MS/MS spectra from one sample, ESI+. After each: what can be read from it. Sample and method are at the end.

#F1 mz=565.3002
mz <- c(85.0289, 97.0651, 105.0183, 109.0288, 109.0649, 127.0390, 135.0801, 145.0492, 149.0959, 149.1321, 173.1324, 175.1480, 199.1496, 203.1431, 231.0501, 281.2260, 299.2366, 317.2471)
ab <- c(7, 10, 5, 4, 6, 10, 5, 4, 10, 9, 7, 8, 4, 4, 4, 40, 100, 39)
annotation <- c("C4H5O2+", "C6H9O+", "C3H5O4+", "C6H5O2+", "C7H9O+", "C6H7O3+", "C9H11O+", NA, "C10H13O+", "C11H17+", "C13H17+", "C13H19+", NA, NA, NA, "C21H29+", "C21H31O+", "C21H33O2+")
-> Ion C30H45O10+, likely [M+H]+ of C30H44O10; structure open. Likely class: Steroids and steroid derivatives. RT 6.6 min.

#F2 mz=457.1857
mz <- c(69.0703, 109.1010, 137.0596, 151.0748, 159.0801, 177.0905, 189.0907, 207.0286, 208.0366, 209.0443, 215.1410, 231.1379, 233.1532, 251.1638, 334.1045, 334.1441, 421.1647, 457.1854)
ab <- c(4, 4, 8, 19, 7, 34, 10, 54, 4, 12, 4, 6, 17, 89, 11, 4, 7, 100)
annotation <- c(NA, "C8H13+", "C8H9O2+", "C9H11O2+", "C11H11O+", "C11H13O2+", "C12H13O2+", "C10H7O5+", NA, "C10H9O5+", NA, "C15H19O2+", "C15H21O2+", "C15H23O3+", "C17H18O7+•", NA, "C25H25O6+ loss of 2 H2O", "precursor")
-> The ion is best explained as C25H29O8+. RT 6.8 min.

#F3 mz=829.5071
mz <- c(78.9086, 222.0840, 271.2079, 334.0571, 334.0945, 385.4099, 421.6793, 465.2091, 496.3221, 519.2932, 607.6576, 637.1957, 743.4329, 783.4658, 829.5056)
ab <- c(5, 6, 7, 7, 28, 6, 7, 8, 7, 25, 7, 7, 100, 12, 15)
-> Unknown. RT 7.0 min.

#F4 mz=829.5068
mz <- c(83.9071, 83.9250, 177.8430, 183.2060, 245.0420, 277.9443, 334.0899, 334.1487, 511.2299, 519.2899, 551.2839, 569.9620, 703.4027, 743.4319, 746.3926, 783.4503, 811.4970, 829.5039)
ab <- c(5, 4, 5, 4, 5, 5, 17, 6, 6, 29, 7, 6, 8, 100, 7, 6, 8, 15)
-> No annotation. RT 7.0 min.

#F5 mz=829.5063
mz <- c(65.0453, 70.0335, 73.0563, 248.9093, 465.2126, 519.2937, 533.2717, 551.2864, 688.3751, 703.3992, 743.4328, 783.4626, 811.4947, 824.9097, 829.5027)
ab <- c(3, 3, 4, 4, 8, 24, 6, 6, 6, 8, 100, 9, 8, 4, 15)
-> No confident match or formula. RT 7.1 min.

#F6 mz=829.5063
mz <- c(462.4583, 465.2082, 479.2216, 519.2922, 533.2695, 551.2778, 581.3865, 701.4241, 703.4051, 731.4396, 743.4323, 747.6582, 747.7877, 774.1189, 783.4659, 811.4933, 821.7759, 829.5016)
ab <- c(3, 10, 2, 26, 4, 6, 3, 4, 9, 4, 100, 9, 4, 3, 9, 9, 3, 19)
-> Unknown. RT 7.2 min.

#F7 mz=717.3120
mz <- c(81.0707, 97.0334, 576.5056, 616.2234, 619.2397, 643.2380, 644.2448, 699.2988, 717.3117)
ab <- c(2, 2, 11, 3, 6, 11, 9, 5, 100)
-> No annotation. RT 7.3 min.

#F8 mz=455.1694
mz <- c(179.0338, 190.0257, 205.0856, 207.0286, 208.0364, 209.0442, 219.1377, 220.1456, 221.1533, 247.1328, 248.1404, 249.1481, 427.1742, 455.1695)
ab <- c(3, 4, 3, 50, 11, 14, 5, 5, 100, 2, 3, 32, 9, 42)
annotation <- c(NA, NA, NA, "C10H7O5+", "C10H8O5+•", "C10H9O5+", "C14H19O2+", NA, "C14H21O2+", NA, NA, "C15H21O3+", "C24H27O7+ loss of CO", "precursor")
-> Best ion formula, uncertain: C25H27O8+. This ion alone may not settle the call. RT 7.6 min.

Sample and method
Sample origin: Tilia americana
Mass spectrometer: Orbitrap Fusion
Run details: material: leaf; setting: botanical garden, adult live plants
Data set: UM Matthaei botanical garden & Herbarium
Tags: Plant peptides
Repository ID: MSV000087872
